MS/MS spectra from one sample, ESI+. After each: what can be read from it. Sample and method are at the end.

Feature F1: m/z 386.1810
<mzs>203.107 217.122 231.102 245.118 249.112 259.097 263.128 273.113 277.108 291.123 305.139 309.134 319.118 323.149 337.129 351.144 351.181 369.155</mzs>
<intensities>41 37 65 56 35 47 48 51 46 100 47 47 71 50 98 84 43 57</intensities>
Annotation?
Likely formula C18H24O8 ([M+NH4]+, ion C18H28NO8+). Observed at 405 s.
Fragment ions: 369.155 C18H25O8+ (loss of NH3); 351.144 C18H23O7+ (loss of H2O + NH3); 337.129 C17H21O7+ (loss of CH7NO); 323.149 C17H23O6+ (loss of CH5NO2); 319.118 C17H19O6+ (loss of CH9NO2); 309.134 C16H21O6+ (loss of C2H7NO2); 305.139 C17H21O5+ (loss of CH7NO3); 291.123 C16H19O5+ (loss of C2H9NO3); 277.108 C15H17O5+; 273.113 C16H17O4+; 263.128 C15H19O4+; 259.097 C15H15O4+; 245.118 C15H17O3+; 203.107 C13H15O2+

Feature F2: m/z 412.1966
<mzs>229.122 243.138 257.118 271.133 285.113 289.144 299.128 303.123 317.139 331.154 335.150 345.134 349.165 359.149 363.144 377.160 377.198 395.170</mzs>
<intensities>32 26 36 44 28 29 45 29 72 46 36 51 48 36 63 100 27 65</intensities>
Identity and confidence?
Likely formula C20H26O8 ([M+NH4]+, ion C20H30NO8+). Observed at 409 s.
Fragment ions: 395.170 C20H27O8+ (loss of NH3); 377.160 C20H25O7+ (loss of H2O + NH3); 363.144 C19H23O7+ (loss of CH7NO); 349.165 C19H25O6+ (loss of CH5NO2); 345.134 C19H21O6+ (loss of CH9NO2); 335.150 C18H23O6+ (loss of C2H7NO2); 331.154 C19H23O5+ (loss of CH7NO3); 317.139 C18H21O5+ (loss of C2H9NO3); 303.123 C17H19O5+; 299.128 C18H19O4+; 289.144 C17H21O4+; 285.113 C17H17O4+; 271.133 C17H19O3+; 243.138 C16H19O2+; 229.122 C15H17O2+

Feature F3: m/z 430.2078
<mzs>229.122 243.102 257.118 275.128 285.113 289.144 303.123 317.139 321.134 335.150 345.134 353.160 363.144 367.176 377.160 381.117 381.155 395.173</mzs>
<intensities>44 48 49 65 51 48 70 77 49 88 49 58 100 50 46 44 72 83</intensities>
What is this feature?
Likely formula C20H28O9 ([M+NH4]+, ion C20H32NO9+). Observed at 408 s.
Fragment ions: 395.173 C20H27O8+ (loss of H2O + NH3); 381.155 C19H25O8+ (loss of CH7NO); 377.160 C20H25O7+ (loss of 2 H2O + NH3); 367.176 C19H27O7+ (loss of CH5NO2); 363.144 C19H23O7+ (loss of CH9NO2); 353.160 C18H25O7+ (loss of C2H7NO2); 345.134 C19H21O6+ (loss of CH11NO3); 335.150 C18H23O6+ (loss of C2H9NO3); 321.134 C17H21O6+; 317.139 C18H21O5+; 303.123 C17H19O5+; 289.144 C17H21O4+; 285.113 C17H17O4+; 229.122 C15H17O2+

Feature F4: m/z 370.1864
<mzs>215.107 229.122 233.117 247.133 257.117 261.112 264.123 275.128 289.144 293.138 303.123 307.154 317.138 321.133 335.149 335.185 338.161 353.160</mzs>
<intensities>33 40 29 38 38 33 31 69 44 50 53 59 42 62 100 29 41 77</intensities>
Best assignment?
The ion is C18H28NO7+. Observed at 409 s.
Fragment ions: 353.160 C18H25O7+ (loss of NH3); 338.161 C17H24NO6+ (loss of CH4O); 335.149 C18H23O6+ (loss of H2O + NH3); 321.133 C17H21O6+ (loss of CH7NO); 317.138 C18H21O5+ (loss of 2 H2O + NH3); 307.154 C17H23O5+ (loss of CH5NO2); 303.123 C17H19O5+ (loss of CH9NO2); 293.138 C16H21O5+ (loss of C2H7NO2); 289.144 C17H21O4+ (loss of CH7NO3); 275.128 C16H19O4+ (loss of C2H9NO3); 264.123 C14H18NO4+; 261.112 C15H17O4+; 257.117 C16H17O3+; 247.133 C15H19O3+; 229.122 C15H17O2+

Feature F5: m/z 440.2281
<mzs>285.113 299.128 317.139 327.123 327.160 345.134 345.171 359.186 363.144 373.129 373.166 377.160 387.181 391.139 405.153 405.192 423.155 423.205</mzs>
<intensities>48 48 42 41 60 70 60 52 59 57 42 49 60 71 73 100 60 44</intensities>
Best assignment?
The ion is C22H34NO8+. Observed at 409 s.
Fragment ions: 405.192 C22H29O7+ (loss of H2O + NH3); 387.181 C22H27O6+ (loss of 2 H2O + NH3); 377.160 C20H25O7+ (loss of C2H9NO); 373.166 C21H25O6+ (loss of CH9NO2); 363.144 C19H23O7+ (loss of C3H11NO); 359.186 C21H27O5+ (loss of CH7NO3); 345.171 C20H25O5+ (loss of C2H9NO3); 345.134 C19H21O6+ (loss of C3H13NO2); 327.160 C20H23O4+; 327.123 C19H19O5+

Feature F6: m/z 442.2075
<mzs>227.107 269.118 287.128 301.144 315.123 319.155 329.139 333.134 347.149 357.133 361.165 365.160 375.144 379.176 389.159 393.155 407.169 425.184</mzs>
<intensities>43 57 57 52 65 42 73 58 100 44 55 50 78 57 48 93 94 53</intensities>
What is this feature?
Likely formula C21H28O9 ([M+NH4]+, ion C21H32NO9+). Observed at 408 s.
Fragment ions: 425.184 C21H29O9+ (loss of NH3); 393.155 C20H25O8+ (loss of CH7NO); 389.159 C21H25O7+ (loss of 2 H2O + NH3); 379.176 C20H27O7+ (loss of CH5NO2); 375.144 C20H23O7+ (loss of CH9NO2); 365.160 C19H25O7+ (loss of C2H7NO2); 361.165 C20H25O6+ (loss of CH7NO3); 357.133 C20H21O6+ (loss of CH11NO3); 347.149 C19H23O6+ (loss of C2H9NO3); 333.134 C18H21O6+; 329.139 C19H21O5+; 319.155 C18H23O5+; 315.123 C18H19O5+; 301.144 C18H21O4+; 227.107 C15H15O2+

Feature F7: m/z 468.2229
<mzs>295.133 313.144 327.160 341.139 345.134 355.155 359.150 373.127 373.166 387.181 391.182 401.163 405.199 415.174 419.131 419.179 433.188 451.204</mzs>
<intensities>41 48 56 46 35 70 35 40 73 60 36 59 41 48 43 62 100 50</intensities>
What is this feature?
The ion is C23H34NO9+. Observed at 405 s.
Fragment ions: 433.188 C23H29O8+ (loss of H2O + NH3); 405.199 C18H31NO9+•; 387.181 C22H27O6+ (loss of CH7NO3); 373.166 C21H25O6+ (loss of C2H9NO3); 359.150 C20H23O6+; 355.155 C21H23O5+; 341.139 C20H21O5+; 327.160 C20H23O4+

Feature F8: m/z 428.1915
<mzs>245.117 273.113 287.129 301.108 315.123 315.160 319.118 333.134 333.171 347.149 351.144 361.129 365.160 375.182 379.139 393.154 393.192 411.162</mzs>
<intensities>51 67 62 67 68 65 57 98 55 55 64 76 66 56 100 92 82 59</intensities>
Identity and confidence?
Likely formula C20H26O9 ([M+NH4]+, ion C20H30NO9+). Observed at 407 s.
Fragment ions: 393.154 C20H25O8+ (loss of H2O + NH3); 379.139 C19H23O8+ (loss of CH7NO); 365.160 C19H25O7+ (loss of CH5NO2); 361.129 C19H21O7+ (loss of CH9NO2); 351.144 C18H23O7+ (loss of C2H7NO2); 347.149 C19H23O6+ (loss of CH7NO3); 333.171 C19H25O5+ (loss of CH5NO4); 333.134 C18H21O6+ (loss of C2H9NO3); 319.118 C17H19O6+; 315.160 C19H23O4+; 315.123 C18H19O5+; 301.108 C17H17O5+; 287.129 C17H19O4+; 245.117 C15H17O3+

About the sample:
Source given for the study: environmental samples
Acquired on: Q Exactive
Preparation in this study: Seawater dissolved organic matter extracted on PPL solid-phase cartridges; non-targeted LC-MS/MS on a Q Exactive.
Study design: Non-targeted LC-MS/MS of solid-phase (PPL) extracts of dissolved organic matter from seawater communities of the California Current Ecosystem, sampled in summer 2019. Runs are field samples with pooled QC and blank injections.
Extract: PPL solid-phase extraction
Material: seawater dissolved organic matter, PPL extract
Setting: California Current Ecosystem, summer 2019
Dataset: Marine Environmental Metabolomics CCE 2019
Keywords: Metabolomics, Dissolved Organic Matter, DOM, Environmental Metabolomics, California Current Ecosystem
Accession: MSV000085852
